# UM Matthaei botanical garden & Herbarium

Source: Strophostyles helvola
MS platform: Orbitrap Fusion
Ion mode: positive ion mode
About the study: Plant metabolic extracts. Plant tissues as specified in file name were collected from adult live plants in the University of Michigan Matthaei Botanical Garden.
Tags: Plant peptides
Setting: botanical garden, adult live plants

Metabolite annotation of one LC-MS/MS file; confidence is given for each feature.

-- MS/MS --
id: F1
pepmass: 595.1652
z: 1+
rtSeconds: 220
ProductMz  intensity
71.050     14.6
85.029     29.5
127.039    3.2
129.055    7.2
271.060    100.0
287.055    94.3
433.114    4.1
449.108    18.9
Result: The ion is C27H31O15+. (p = 1.00).
Annotated peaks: 71.050 C4H7O+; 85.029 C4H5O2+; 129.055 C6H9O3+; 271.060 C15H11O5+; 287.055 C15H11O6+; 433.114 C21H21O10+ loss of C6H10O5; 449.108 C21H21O11+ loss of C6H10O4

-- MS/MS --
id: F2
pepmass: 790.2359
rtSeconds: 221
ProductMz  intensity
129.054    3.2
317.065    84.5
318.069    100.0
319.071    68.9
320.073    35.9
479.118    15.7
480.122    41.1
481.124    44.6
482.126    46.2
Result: Not annotated.

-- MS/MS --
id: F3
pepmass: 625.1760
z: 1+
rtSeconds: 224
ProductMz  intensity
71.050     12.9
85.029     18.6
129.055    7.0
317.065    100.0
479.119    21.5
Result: The ion is C28H33O16+. Class: Flavonoids. (p = 1.00).
Annotated peaks: 71.050 C4H7O+; 85.029 C4H5O2+; 129.055 C6H9O3+; 317.065 C16H13O7+; 479.119 C22H23O12+ loss of C6H10O4

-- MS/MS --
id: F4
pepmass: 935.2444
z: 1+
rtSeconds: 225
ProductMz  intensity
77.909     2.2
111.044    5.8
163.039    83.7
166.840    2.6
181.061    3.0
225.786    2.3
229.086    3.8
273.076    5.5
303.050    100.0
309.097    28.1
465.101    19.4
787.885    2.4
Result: The ion is C42H47O24+. (p = 0.97).
Annotated peaks: 111.044 C6H7O2+; 163.039 C9H7O3+; 273.076 C15H13O5+; 303.050 C15H11O7+; 309.097 C15H17O7+

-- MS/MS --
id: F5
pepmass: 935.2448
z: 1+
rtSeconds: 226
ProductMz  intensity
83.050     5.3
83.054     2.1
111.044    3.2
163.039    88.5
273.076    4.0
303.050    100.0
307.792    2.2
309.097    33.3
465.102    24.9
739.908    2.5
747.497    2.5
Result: The ion is C42H47O24+. Class: Flavonoids. (p = 0.97).
Annotated peaks: 83.050 C5H7O+; 163.039 C9H7O3+; 273.076 C15H13O5+; 303.050 C15H11O7+; 309.097 C15H17O7+; 465.102 C21H21O12+

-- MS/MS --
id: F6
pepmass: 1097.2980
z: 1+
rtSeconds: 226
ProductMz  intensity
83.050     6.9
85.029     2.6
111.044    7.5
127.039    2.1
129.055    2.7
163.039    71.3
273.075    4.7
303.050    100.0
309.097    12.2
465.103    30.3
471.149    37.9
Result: The ion is C48H57O29+. (p = 0.99).
Annotated peaks: 83.050 C5H7O+; 111.044 C6H7O2+; 163.039 C9H7O3+; 303.050 C15H11O7+; 309.097 C15H17O7+; 465.103 C21H21O12+; 471.149 C21H27O12+

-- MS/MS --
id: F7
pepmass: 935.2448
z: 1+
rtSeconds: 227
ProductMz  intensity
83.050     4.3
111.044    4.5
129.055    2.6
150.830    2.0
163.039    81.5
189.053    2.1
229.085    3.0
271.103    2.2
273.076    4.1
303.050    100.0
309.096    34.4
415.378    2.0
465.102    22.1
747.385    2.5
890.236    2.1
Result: The ion is C42H47O24+. Class: Flavonoids. (p = 0.97).
Annotated peaks: 83.050 C5H7O+; 111.044 C6H7O2+; 163.039 C9H7O3+; 273.076 C15H13O5+; 303.050 C15H11O7+; 309.096 C15H17O7+; 465.102 C21H21O12+

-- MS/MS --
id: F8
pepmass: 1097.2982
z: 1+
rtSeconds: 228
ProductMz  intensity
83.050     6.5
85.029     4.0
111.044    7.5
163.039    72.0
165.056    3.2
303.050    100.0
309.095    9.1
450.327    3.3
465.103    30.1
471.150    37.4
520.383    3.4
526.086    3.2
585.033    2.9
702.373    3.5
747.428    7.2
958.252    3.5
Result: C48H57O29+; most likely C48H56O29 as [M+H]+. No structure assigned. (p = 0.92).
Annotated peaks: 83.050 C5H7O+; 111.044 C6H7O2+; 163.039 C9H7O3+; 303.050 C15H11O7+; 465.103 C21H21O12+; 471.150 C21H27O12+

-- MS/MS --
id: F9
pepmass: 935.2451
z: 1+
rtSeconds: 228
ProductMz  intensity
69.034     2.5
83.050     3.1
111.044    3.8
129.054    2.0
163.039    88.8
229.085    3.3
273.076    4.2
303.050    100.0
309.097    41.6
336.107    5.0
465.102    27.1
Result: The ion is C42H47O24+. (p = 0.97).
Annotated peaks: 163.039 C9H7O3+; 273.076 C15H13O5+; 303.050 C15H11O7+; 309.097 C15H17O7+; 465.102 C21H21O12+

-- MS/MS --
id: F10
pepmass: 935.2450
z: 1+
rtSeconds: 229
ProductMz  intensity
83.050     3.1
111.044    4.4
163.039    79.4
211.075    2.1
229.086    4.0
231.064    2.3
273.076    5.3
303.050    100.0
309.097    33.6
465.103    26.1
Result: The ion is C42H47O24+. Class: Flavonoids. (p = 0.97).
Annotated peaks: 111.044 C6H7O2+; 163.039 C9H7O3+; 273.076 C15H13O5+; 303.050 C15H11O7+; 309.097 C15H17O7+; 465.103 C21H21O12+

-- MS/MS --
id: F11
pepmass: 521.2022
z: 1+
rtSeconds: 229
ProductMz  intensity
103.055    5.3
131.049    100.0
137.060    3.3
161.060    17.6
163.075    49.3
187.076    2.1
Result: The ion is C26H33O11+. (p = 1.00).
Annotated peaks: 103.055 C8H7+; 131.049 C9H7O+; 161.060 C10H9O2+; 163.075 C10H11O2+

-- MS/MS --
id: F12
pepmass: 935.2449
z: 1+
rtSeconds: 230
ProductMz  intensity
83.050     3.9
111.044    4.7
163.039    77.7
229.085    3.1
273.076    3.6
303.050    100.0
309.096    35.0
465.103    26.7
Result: The ion is C42H47O24+. (p = 0.97).
Annotated peaks: 111.044 C6H7O2+; 163.039 C9H7O3+; 303.050 C15H11O7+; 309.096 C15H17O7+; 465.103 C21H21O12+

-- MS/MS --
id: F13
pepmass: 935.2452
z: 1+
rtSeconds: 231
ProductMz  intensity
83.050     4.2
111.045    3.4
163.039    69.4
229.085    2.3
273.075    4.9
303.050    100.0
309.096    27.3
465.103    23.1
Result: The ion is C42H47O24+. Class: Flavonoids. (p = 0.97).
Annotated peaks: 83.050 C5H7O+; 163.039 C9H7O3+; 273.075 C15H13O5+; 303.050 C15H11O7+; 309.096 C15H17O7+; 465.103 C21H21O12+

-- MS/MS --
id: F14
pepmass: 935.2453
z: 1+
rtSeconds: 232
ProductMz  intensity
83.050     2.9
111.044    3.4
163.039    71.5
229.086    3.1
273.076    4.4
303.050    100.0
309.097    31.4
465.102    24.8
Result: The ion is C42H47O24+. Class: Flavonoids. (p = 0.97).
Annotated peaks: 163.039 C9H7O3+; 273.076 C15H13O5+; 303.050 C15H11O7+; 309.097 C15H17O7+; 465.102 C21H21O12+

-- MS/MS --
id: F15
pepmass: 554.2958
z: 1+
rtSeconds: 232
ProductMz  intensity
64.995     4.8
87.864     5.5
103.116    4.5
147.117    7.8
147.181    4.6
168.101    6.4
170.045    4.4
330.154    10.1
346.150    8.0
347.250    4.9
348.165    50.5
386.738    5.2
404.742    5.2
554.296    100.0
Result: Unassigned.

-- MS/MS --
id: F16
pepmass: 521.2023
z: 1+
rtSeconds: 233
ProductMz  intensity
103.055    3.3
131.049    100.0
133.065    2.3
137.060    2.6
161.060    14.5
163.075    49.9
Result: The ion is C26H33O11+. (p = 1.00).
Annotated peaks: 131.049 C9H7O+; 161.060 C10H9O2+; 163.075 C10H11O2+

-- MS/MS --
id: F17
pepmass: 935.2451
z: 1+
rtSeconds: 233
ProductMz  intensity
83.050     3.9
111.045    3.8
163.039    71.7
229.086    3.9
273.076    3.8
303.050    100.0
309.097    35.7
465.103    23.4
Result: The ion is C42H47O24+. (p = 0.97).
Annotated peaks: 163.039 C9H7O3+; 303.050 C15H11O7+; 309.097 C15H17O7+; 465.103 C21H21O12+

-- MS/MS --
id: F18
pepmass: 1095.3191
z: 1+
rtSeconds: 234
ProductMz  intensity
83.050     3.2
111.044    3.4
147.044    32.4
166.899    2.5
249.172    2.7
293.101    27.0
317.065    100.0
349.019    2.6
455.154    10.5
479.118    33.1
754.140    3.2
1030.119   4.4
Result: C49H59O28+; most likely C49H58O28 as [M+H]+. No structure assigned. Class: Flavonoids. (p = 0.92).
Annotated peaks: 147.044 C9H7O2+; 293.101 C15H17O6+; 317.065 C16H13O7+; 455.154 C21H27O11+; 479.118 C22H23O12+
